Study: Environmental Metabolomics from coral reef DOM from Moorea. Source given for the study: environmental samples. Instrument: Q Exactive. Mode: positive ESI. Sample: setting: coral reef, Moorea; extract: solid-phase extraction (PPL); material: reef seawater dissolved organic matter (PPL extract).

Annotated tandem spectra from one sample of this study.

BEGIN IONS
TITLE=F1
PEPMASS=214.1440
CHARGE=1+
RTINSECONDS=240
94.0652 11 C6H8N+ loss of C5H12O3
95.0492 24 C6H7O+ loss of C5H13NO2
95.0685 17
98.0602 5 C5H8NO+ loss of C6H12O2
108.0444 9 C6H6NO+ loss of C5H14O2
111.0441 26 C6H7O2+ loss of C5H13NO
112.0759 21 C6H10NO+ loss of C5H10O2
112.1121 17 C7H14N+ loss of C4H6O3
114.0915 23 C6H12NO+ loss of C5H8O2
119.0606 8
120.0639 21
122.0605 6
127.0755 17 C7H11O2+ loss of C4H9NO
128.1071 100 C7H14NO+ loss of C4H6O2
129.0545 9 C6H9O3+ loss of C5H11N
140.0706 41 C7H10NO2+ loss of C4H10O
141.0005 68
154.0862 15 C8H12NO2+ loss of C3H8O
154.1227 9 C9H16NO+ loss of C2H4O2
155.0704 16 C8H11O3+ loss of C3H9N
156.1021 81 C8H14NO2+ loss of C3H6O
158.0274 27
168.1388 9 C10H18NO+ loss of CH2O2
169.0319 13
169.0862 48 C9H13O3+ loss of C2H7N
172.0969 12 C8H14NO3+ loss of C3H6
182.0811 65
182.1176 11 C10H16NO2+ loss of CH4O
196.1325 30 C11H18NO2+ loss of H2O
197.0807 10
197.0989 17
END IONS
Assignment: Composition C11H20NO3+; not identified further.

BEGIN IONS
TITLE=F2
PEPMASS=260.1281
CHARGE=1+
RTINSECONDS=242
85.0285 17 C4H5O2+ loss of C11H13NO
91.0542 9 C7H7+ loss of C8H11NO3
107.0491 50 C7H7O+ loss of C8H11NO2
119.0492 100 C8H7O+ loss of C7H11NO2
124.0757 11 C7H10NO+ loss of C8H8O2
136.0757 83 C8H10NO+ loss of C7H8O2
137.0597 42 C8H9O2+ loss of C7H9NO
201.1120 4
225.0938 3
242.1176 83 C15H16NO2+ loss of H2O
END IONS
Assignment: C15H18NO3+; most likely C15H17NO3 as [M+H]+. No structure assigned. Class: Phenols.

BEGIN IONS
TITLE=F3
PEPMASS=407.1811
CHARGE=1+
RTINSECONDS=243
86.0966 2 C5H12N+
181.0985 1
188.1286 2
197.0922 17 C9H13N2O3+
210.1000 4
211.1079 29 C10H15N2O3+ loss of C10H12O4
212.1157 8 C10H16N2O3+•
213.1236 5 C10H17N2O3+ loss of C10H10O4
225.0896 2
225.1239 4 C11H17N2O3+ loss of C9H10O4
227.1400 1
238.0950 6
256.1055 16 C11H16N2O5+•
257.1144 2
271.1288 62 C12H19N2O5+ loss of C8H8O2
289.1400 2
315.1255 1
343.1173 2
343.1554 1
361.1297 1
371.1556 2
375.1102 1
389.1195 2
389.1734 3
407.1812 100 precursor
END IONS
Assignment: Tentative composition C20H27N2O7+.

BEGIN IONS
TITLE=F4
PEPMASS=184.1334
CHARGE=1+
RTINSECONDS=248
98.0965 23 C6H12N+ loss of C4H6O2
101.1074 7
102.1106 6
114.0915 30 C6H12NO+ loss of C4H6O
126.0914 100 C7H12NO+ loss of C3H6O
184.1334 41 precursor
END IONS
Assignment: Composition C10H18NO2+; not identified further.

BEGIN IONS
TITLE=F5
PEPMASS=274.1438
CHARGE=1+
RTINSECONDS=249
91.0542 5 C7H7+ loss of C9H13NO3
107.0492 17 C7H7O+ loss of C9H13NO2
119.0492 41 C8H7O+ loss of C8H13NO2
122.0601 2
137.0598 15 C8H9O2+ loss of C8H11NO
138.0914 5 C8H12NO+ loss of C8H8O2
150.0915 79 C9H12NO+ loss of C7H8O2
151.0755 2
230.1542 6 C15H20NO+ loss of CO2
256.1333 100 C16H18NO2+ loss of H2O
274.1443 33 precursor
END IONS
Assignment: C16H20NO3+; most likely C16H19NO3 as [M+H]+. No structure assigned.

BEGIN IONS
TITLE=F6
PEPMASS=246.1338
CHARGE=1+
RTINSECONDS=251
105.0700 2
119.0855 4
137.0599 4
147.0806 37 C10H11O+ loss of CH9NO4
165.0912 100 C10H13O2+ loss of CH7NO3
175.0756 3
179.0705 2
183.1020 2
186.0669 6
193.0862 26 C11H13O3+ loss of 2 H2O + NH3
211.0967 58 C11H15O4+ loss of H2O + NH3
228.0656 4
229.1086 2
END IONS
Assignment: C11H20NO5+; most likely C11H16O5 as [M+NH4]+. No structure assigned.

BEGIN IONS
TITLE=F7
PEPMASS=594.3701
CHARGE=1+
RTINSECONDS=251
86.0965 3
87.0442 13 C4H7O2+
89.0598 100 C4H9O2+
99.0441 3
101.0598 14
107.0704 2
127.0755 2
131.0704 3 C6H11O3+
133.0861 82 C6H13O3+
145.0862 10
171.1018 2
175.0970 2 C8H15O4+
177.1123 23 C8H17O4+
189.1120 6
195.1227 4
215.1271 2
221.1390 3 C10H21O5+
239.1494 5
283.1746 2
447.3478 3
577.3444 9 C25H53O14+ loss of NH3
END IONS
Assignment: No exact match. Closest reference: dodecaethylene glycol, OCCOCCOCCOCCOCCOCCOCCOCCOCCOCCOCCOCCO ([M+NH4]+ 564.3590), shifted by +30.0106 (+CH2O). Likely C25H52O14, observed as [M+NH4]+. The link is tentative.

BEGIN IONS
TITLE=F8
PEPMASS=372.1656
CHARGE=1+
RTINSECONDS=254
86.0965 23
89.0598 100 C4H9O2+
103.0755 18 C5H11O2+
117.0547 21 C5H9O3+
133.0860 62 C6H13O3+
133.1012 13 C10H13+
147.1021 16 C7H15O3+
173.0959 13 C12H13O+ loss of C5H13NO7
175.0758 14 C11H11O2+ loss of C6H15NO6
203.1062 16 C13H15O2+ loss of C4H11NO6
229.1226 13 C15H17O2+ loss of C2H9NO6
231.1021 20 C14H15O3+ loss of C3H11NO5
231.1380 13 C15H19O2+ loss of C2H7NO6
239.1487 16
245.1167 25 C15H17O3+ loss of C2H9NO5
247.1324 14 C15H19O3+ loss of C2H7NO5
249.1117 13 C14H17O4+ loss of C3H9NO4
259.0966 18 C15H15O4+ loss of C2H11NO4
263.1274 22 C15H19O4+ loss of C2H7NO4
273.1134 32
273.1495 23
277.1088 20
291.1237 53 C16H19O5+ loss of CH7NO3
291.1600 18
295.1187 18 C15H19O6+ loss of C2H7NO2
301.1081 18 C17H17O5+ loss of H9NO3
301.1443 20
309.0973 17 C15H17O7+ loss of C2H9NO
309.1344 40 C16H21O6+ loss of CH5NO2
319.1190 54
319.1553 36
337.0922 18
337.1295 96
337.1663 35
355.1407 54
355.1767 17
END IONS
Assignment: Composition C17H26NO8+; not identified further.

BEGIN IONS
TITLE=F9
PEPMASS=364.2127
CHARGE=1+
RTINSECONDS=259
84.0809 1 C5H10N+
86.0967 3 C5H12N+
93.0699 1 C7H9+
95.0493 2 C6H7O+
95.0856 2 C7H11+
97.0650 2 C6H9O+
99.0442 2 C5H7O2+
100.0757 9 C5H10NO+
105.0700 1 C8H9+
107.0856 2 C8H11+
111.0441 2 C6H7O2+
119.0855 4 C9H11+
120.0810 2 C8H10N+
137.0965 2 C9H13O+
141.0549 3 C7H9O3+
145.1011 2 C11H13+
147.0805 2 C10H11O+
165.0914 1 C10H13O2+ loss of C10H17NO3
171.1491 2
218.1546 2 C14H20NO+ loss of C6H10O4
229.1211 2
283.1167 2
300.1258 2
300.1608 1
306.1709 2 C17H24NO4+ loss of C3H6O
311.1148 1
318.1339 3
318.1717 2
329.1269 2
332.1169 1
332.1533 1
346.1287 4
346.1730 4
346.2058 4
347.1600 2
364.2127 100 precursor
END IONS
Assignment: Composition C20H30NO5+; not identified further.

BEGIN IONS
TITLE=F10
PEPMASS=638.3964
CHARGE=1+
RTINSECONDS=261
83.0491 2
87.0442 13 C4H7O2+
89.0598 100 C4H9O2+
99.0440 3
101.0598 12
107.0703 2
131.0701 3
133.0860 83 C6H13O3+
145.0860 9
171.1009 2
177.1123 23 C8H17O4+
189.1120 4
195.1230 3
215.1275 3
221.1378 3 C10H21O5+
239.1491 4
283.1750 3
447.3473 2
621.3703 7
END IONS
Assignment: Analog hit: HO-PEG13-OH | OCCOCCOCCOCCOCCOCCOCCOCCOCCOCCOCCOCCOCCO | [M+NH4]+ | delta +30.0106 | +CH2O. So [M+NH4]+ of C27H56O15. The link is tentative.

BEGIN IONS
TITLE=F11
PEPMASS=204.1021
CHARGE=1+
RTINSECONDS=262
75.0443 19 C3H7O2+ loss of C9H7N
130.0651 100 C9H8N+ loss of C3H6O2
158.0601 2
173.0835 2
204.1020 53 precursor
END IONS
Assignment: Composition C12H14NO2+; not identified further.

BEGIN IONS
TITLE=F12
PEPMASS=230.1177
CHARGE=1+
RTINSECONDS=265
107.0492 100 C7H7O+ loss of C7H9NO
124.0758 28 C7H10NO+ loss of C7H6O
230.1178 12 precursor
END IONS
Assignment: Composition C14H16NO2+; not identified further.

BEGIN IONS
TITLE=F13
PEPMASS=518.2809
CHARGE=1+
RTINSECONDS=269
84.0810 11
86.0965 21
87.0444 13 C4H7O2+
89.0599 15 C4H9O2+
99.0441 100 C5H7O2+
103.0392 27 C4H7O3+
103.0754 14 C5H11O2+
111.0440 7 C6H7O2+
117.0547 28 C5H9O3+
119.0857 6 C9H11+
120.0809 7
129.1026 7
133.0861 10 C6H13O3+
136.0758 4
141.0547 6 C7H9O3+
151.0757 3
155.0705 4
161.0813 11 C7H13O4+
161.0950 4
167.0700 3
177.0911 4
201.0902 6 C13H13O2+
205.1058 4
233.0813 3
275.0919 3
297.1498 3
387.1447 8
401.1622 4
419.1744 3
425.2380 4
437.1432 7
437.2387 14 C20H37O10+ loss of CH7NO3
447.1692 4
447.3477 9
465.1803 7
483.1444 3
END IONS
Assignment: Composition C21H44NO13+; not identified further. Class: Carboxylic acids and derivatives.

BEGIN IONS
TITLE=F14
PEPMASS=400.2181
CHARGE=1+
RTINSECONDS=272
84.0809 9
87.0442 52 C4H7O2+
89.0598 29 C4H9O2+
99.0441 100 C5H7O2+
102.0914 26
103.0390 34 C4H7O3+
117.0547 44 C5H9O3+
131.0703 20 C6H11O3+
133.0860 21 C6H13O3+
161.0812 10 C7H13O4+
175.0966 10 C8H15O4+
227.1071 9
231.1011 8
245.1175 8
259.0968 10
259.1326 10
273.1122 12
273.1480 8
277.1062 9
287.1273 11
291.1225 11
301.1065 14
301.1433 19
305.1013 9
305.1375 8
319.1173 27
319.1538 17
323.1147 8
329.1380 14
337.1278 22
347.1118 22
347.1492 26
365.1226 36
365.1601 28
383.1295 24
383.1767 10
END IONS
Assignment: Composition C16H34NO10+; not identified further.

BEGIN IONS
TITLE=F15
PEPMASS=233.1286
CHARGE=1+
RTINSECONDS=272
130.0653 3
132.0808 5 C9H10N+ loss of C4H7NO2
145.1010 3
159.0919 91 C10H11N2+ loss of C3H6O2
160.0759 100 C10H10NO+ loss of C3H7NO
177.1024 51 C10H13N2O+ loss of C3H4O
187.1115 2
188.1074 5 C12H14NO+ loss of CH3NO
201.0659 4
215.1192 13
216.0449 3
233.1293 55 precursor
END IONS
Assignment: C13H17N2O2+; most likely C13H16N2O2 as [M+H]+. No structure assigned. Class: Indoles and derivatives.
Ranked candidates for C13H16N2O2 [M+H]+: C3:0 Serotonin, CCC(=O)NCCc1c[nH]c2ccc(O)cc12 (in silico) 0.10; something else 0.90

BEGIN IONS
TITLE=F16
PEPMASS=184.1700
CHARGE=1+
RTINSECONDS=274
79.0546 2 C6H7+ loss of C5H15NO
81.0701 21 C6H9+ loss of C5H13NO
82.0653 3 C5H8N+ loss of C6H14O
83.0856 11 C6H11+ loss of C5H11NO
86.0602 3 C4H8NO+ loss of C7H14
93.0699 6 C7H9+ loss of C4H13NO
95.0857 20 C7H11+ loss of C4H11NO
97.1012 5 C7H13+ loss of C4H9NO
98.0965 5 C6H12N+ loss of C5H10O
101.1074 9
102.1107 6
110.0600 7
110.0964 14 C7H12N+ loss of C4H10O
124.0393 3
124.0757 13
124.0841 4
125.0598 5
125.0962 11 C8H13O+ loss of C3H9N
126.0916 6 C7H12NO+ loss of C4H10
132.0620 9
137.1325 21 C10H17+ loss of CH5NO
138.0907 2
138.1001 3
138.1280 5 C9H16N+ loss of C2H6O
141.0676 4
142.0500 15
142.0867 4
142.1226 8 C8H16NO+ loss of C3H6
143.1263 5
152.0710 7
155.1432 7 C10H19O+ loss of CH3N
166.0504 6
166.0844 2
166.1231 8
166.1592 19 C11H20N+ loss of H2O
184.1698 100 precursor
END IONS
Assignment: Composition C11H22NO+; not identified further.

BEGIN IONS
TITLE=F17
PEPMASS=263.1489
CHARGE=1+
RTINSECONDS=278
83.0493 16 C5H7O+ loss of C7H16O5
85.0286 3
95.0856 4
101.0598 48 C5H9O2+ loss of C7H14O4
111.0441 82 C6H7O2+ loss of C6H16O4
123.0805 3
129.0547 49 C6H9O3+ loss of C6H14O3
141.0910 4 C8H13O2+ loss of C4H10O4
147.0653 15 C6H11O4+ loss of C6H12O2
169.0861 16 C9H13O3+ loss of C3H10O3
187.0966 69 C9H15O4+ loss of C3H8O2
227.1276 4
245.1385 100 C12H21O5+ loss of H2O
END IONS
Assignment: C12H23O6+; most likely C12H22O6 as [M+H]+. No structure assigned. Class: Fatty Acyls.

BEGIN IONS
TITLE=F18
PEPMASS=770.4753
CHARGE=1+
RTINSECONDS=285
83.0493 2
86.0965 2
87.0442 13 C4H7O2+
89.0598 100 C4H9O2+
99.0443 3
101.0598 12 C5H9O2+
107.0703 3
127.0757 2
131.0703 4
133.0860 78 C6H13O3+
145.0859 6 C7H13O3+
171.1022 2
177.1123 23 C8H17O4+
189.1130 2
215.1282 2
221.1394 4 C10H21O5+
283.1756 2
447.3484 2
END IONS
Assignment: C33H72NO18+; most likely C33H68O18 as [M+NH4]+. No structure assigned.
Ranked candidates for C33H68O18 [M+NH4]+: OCCOCCOCCOCCOCCOCC(COCCOCCOCCOCCOCCO)OCCOCCOCCOCCOCCO 0.13; something else 0.87
